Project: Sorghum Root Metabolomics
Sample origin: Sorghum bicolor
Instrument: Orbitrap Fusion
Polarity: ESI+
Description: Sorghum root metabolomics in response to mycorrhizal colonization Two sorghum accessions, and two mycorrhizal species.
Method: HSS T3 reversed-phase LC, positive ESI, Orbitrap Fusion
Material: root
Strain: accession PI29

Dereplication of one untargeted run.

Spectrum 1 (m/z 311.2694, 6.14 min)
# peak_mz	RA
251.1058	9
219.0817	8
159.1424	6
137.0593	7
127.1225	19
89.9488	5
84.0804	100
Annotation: Composition C18H35N2O2+; not identified further.
Fragment ions: 137.0593 C8H9O2+ (C10H26N2 lost) | 127.1225 C7H15N2+ (C11H20O2 lost) | 84.0804 C5H10N+

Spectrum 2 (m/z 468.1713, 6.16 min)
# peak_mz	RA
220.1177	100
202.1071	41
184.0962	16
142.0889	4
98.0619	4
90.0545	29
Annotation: Formula only (level 4): ion C18H30NO13+; adduct uncertain.
Fragment ions: 220.1177 C9H18NO5+ | 202.1071 C9H16NO4+ | 184.0962 C9H14NO3+

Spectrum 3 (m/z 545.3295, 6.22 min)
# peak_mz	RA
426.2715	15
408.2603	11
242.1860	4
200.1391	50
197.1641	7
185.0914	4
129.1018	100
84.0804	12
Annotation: Ion C24H45N6O8+, likely [M+H]+ of C24H44N6O8; structure open. Class: Carboxylic acids and derivatives.
Fragment ions: 242.1860 C12H24N3O2+ | 200.1391 C9H18N3O2+ | 197.1641 C11H21N2O+ | 185.0914 C8H13N2O3+ | 129.1018 C6H13N2O+ | 84.0804 C5H10N+

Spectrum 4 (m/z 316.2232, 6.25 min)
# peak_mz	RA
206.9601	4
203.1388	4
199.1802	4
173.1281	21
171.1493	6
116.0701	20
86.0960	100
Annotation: Ion C15H30N3O4+, likely [M+H]+ of C15H29N3O4; structure open.
Fragment ions: 203.1388 C9H19N2O3+ (C6H11NO lost) | 199.1802 C11H23N2O+ (C4H7NO3 lost) | 173.1281 C8H17N2O2+ (C7H13NO2 lost) | 171.1493 C9H19N2O+ (C6H11NO3 lost) | 116.0701 C5H10NO2+ | 86.0960 C5H12N+

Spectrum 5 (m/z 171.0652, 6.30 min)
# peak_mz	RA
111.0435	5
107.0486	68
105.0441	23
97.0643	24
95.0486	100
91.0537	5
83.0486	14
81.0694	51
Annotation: Ion C8H11O4+, likely [M+H]+ of C8H10O4; structure open.
Possible structures for C8H10O4 [M+H]+ (probability): 1,6-dihydroxy-5-methylcyclohexa-2,4-dienecarboxylic acid, CC1=CC=CC(O)(C(=O)O)C1O, p=0.07 | 5,6-dihydroxy-3a,4,5,6-tetrahydro-3H-2-benzofuran-1-one, O=C1OCC2CC(O)C(O)C=C12, p=0.04 | 5-hydroxy-4,10-dioxatricyclo[5.2.1.02,6]decan-3-one, O=C1OC(O)C2C3CCC(O3)C12, p=0.03 | other, p=0.86
Fragment ions: 111.0435 C6H7O2+ (C2H4O2 lost) | 107.0486 C7H7O+ (CH2O2 + H2O lost) | 97.0643 C6H9O+ (C2H2O3 lost) | 95.0486 C6H7O+ (C2H4O3 lost) | 91.0537 C7H7+ (CH4O4 lost) | 83.0486 C5H7O+ (C3H4O3 lost) | 81.0694 C6H9+ (C2H2O4 lost)

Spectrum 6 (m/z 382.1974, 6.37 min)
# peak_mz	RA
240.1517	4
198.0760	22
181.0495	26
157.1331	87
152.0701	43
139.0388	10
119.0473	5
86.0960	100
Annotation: Ion C18H28N3O6+, likely [M+H]+ of C18H27N3O6; structure open.
Fragment ions: 198.0760 C9H12NO4+ (C9H16N2O2 lost) | 181.0495 C9H9O4+ | 157.1331 C8H17N2O+ | 152.0701 C8H10NO2+ | 139.0388 C7H7O3+ | 86.0960 C5H12N+

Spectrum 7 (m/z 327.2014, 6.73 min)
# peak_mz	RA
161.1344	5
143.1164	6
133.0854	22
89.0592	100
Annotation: heptaethylene glycol, OCCOCCOCCOCCOCCOCCOCCO; C14H30O8, [M+H]+. No standard was run. Class: Organooxygen compounds.
Possible structures for C14H30O8 [M+H]+ (probability): heptaethylene glycol, OCCOCCOCCOCCOCCOCCOCCO, p=0.97 | other, p=0.03
Fragment ions: 133.0854 C6H13O3+ (C8H18O5 lost) | 89.0592 C4H9O2+

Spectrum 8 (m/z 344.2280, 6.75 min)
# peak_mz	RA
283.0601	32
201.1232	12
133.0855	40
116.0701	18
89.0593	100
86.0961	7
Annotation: heptaethylene glycol, OCCOCCOCCOCCOCCOCCOCCO; C14H30O8, [M+NH4]+. No standard was run. Class: Organooxygen compounds.
Possible structures for C14H30O8 [M+NH4]+ (probability): heptaethylene glycol, OCCOCCOCCOCCOCCOCCOCCO, p=0.92 | other, p=0.08
Fragment ions: 133.0855 C6H13O3+ | 89.0593 C4H9O2+
